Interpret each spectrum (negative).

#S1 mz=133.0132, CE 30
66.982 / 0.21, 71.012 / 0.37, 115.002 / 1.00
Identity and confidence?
Main product ions: 115.002 C4H3O4-, 71.012 C3H3O2-. The ion is C4H5O5-. Confidence 0.92. Eluted at 0.4 min.

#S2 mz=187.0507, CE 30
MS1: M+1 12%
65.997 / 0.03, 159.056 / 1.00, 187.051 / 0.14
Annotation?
Tentative composition C10H7N2O2-. Confidence 0.73. Eluted at 1.0 min.

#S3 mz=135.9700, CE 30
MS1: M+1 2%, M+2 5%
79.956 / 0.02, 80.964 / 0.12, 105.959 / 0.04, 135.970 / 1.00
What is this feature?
Peaks explained: 105.959 CNO3S-, 80.964 HO3S-. C2H2NO4S-; most likely C2H3NO4S as [M-H]-. No structure assigned. Confidence 0.98. Eluted at 1.0 min.
Possible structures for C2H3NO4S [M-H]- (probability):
  isocyanatomethanesulfonic acid, O=C=NCS(=O)(=O)O 19%
  O=C1COS(=O)(=O)N1 (in silico) 5%
  other 76%

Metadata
Organism: Arabidopsis thaliana
Instrument: Thermo Q Exactive HF hybrid Orbitrap
Run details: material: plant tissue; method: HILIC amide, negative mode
Title: Arabidopsis Nit1 knockout metabolomics
